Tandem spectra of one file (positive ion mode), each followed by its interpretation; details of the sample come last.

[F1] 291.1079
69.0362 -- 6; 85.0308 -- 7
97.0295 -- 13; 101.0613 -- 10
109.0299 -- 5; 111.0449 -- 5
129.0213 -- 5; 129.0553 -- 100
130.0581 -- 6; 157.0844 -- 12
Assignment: C12H19O8+; most likely C12H18O8 as [M+H]+. No structure assigned. Likely class: Organooxygen compounds. Estimated probability 0.95. Eluted at 0.9 min.
Assigned peaks: 97.0295 C5H5O2+; 101.0613 C5H9O2+; 109.0299 C6H5O2+; 111.0449 C6H7O2+; 129.0553 C6H9O3+
Possible structures for C12H18O8 [M+H]+ (probability): 2,5-dimethyl-4-hydroxy-3(2H)-furanone beta-glucopyranoside, CC1=C(OC2OC(CO)C(O)C(O)C2O)C(=O)C(C)O1: 0.50; CC1=C(OC2OC(CO)C(O)C(O)C2O)C(=O)OC1C: 0.07; CC1=C(OC2OC(CO)C(O)C(O)C2O)OC(C)C1=O: 0.04; not listed: 0.39

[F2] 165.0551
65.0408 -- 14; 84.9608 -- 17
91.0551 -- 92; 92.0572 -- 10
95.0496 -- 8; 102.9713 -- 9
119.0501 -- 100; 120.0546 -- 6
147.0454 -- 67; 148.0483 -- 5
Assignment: Composition C9H9O3+; not identified further. Likely class: Cinnamic acids and derivatives. Estimated probability 1.00. Eluted at 2.6 min.
Assigned peaks: 91.0551 C7H7+ (C2H2O3 lost); 95.0496 C6H7O+ (C3H2O2 lost); 119.0501 C8H7O+ (CH2O2 lost); 147.0454 C9H7O2+ (H2O lost)

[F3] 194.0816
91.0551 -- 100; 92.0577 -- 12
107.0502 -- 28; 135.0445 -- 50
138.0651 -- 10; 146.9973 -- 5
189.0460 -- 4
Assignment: Composition C10H12NO3+; not identified further. Estimated probability 1.00. Eluted at 2.6 min.
Assigned peaks: 91.0551 C7H7+; 107.0502 C7H7O+ (C3H5NO2 lost); 135.0445 C8H7O2+ (C2H5NO lost)

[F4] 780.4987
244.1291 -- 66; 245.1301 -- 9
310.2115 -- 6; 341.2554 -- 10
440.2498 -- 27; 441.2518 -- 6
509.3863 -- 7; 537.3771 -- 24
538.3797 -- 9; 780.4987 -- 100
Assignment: C37H66N9O9+; most likely C37H65N9O9 as [M+H]+. No structure assigned. Likely class: Polypeptides. Estimated probability 0.96. Eluted at 3.0 min.
Assigned peaks: 440.2498 C15H34N7O8+; 780.4987 C37H66N9O9+ (precursor)
Possible structures for C37H65N9O9 [M+H]+ (probability): CC(C)CC(NC(=O)C(NC(=O)C(N)CCCCN)C(C)C)C(=O)N1CCCC1C(=O)NC(C(=O)N1CCCC1C(=O)NC(CCC(N)=O)C(=O)O)C(C)C: 0.48; not listed: 0.52

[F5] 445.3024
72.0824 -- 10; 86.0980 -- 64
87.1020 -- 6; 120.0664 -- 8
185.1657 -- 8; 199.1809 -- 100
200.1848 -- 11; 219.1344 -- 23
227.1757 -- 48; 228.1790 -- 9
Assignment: C21H41N4O6+; most likely C21H40N4O6 as [M+H]+. No structure assigned. Likely class: Polypeptides. Estimated probability 0.99. Eluted at 3.0 min.
Assigned peaks: 86.0980 C5H12N+; 120.0664 C4H10NO3+; 185.1657 C10H21N2O+; 199.1809 C11H23N2O+; 219.1344 C9H19N2O4+; 227.1757 C12H23N2O2+

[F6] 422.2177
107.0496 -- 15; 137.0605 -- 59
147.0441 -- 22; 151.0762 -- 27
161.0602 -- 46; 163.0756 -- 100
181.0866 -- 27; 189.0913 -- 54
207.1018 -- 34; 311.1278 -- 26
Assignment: C22H32NO7+; most likely C22H28O7 as [M+NH4]+. No structure assigned. Estimated probability 0.98. Eluted at 3.2 min.
Assigned peaks: 107.0496 C7H7O+; 137.0605 C8H9O2+; 147.0441 C9H7O2+; 151.0762 C9H11O2+; 161.0602 C10H9O2+; 163.0756 C10H11O2+; 181.0866 C10H13O3+; 189.0913 C12H13O2+; 207.1018 C12H15O3+

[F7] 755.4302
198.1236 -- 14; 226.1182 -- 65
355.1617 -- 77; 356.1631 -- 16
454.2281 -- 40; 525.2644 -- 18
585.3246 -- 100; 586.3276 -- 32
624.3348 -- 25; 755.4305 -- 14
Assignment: C34H59N8O11+; most likely C34H58N8O11 as [M+H]+. No structure assigned. Estimated probability 0.91. Eluted at 3.6 min.
Assigned peaks: 198.1236 C7H14N6O+•; 454.2281 C15H32N7O9+; 525.2644 C18H37N8O10+; 755.4305 C34H59N8O11+ (precursor)

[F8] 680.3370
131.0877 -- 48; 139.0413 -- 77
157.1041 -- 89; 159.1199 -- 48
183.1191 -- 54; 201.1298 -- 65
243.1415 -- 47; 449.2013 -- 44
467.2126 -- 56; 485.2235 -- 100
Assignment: C38H43FN7O4+ fits the precursor and fragments; [M+H]+ of C38H42FN7O4. Structure not assigned. Eluted at 4.4 min.
Assigned peaks: 131.0877 C7H12FO+; 139.0413 C4H8FO4+; 157.1041 C9H14FO+; 159.1199 C9H16FO+; 243.1415 C13H20FO3+

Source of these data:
Source given for the study: food metagenome
MS platform: maXis
Preparation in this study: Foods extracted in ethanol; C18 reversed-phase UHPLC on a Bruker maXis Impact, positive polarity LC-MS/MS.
Extract: ethanol
Material: food
Method: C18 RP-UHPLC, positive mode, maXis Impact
Dose: 10x dilution
Title: FOOD Project - Plate 1
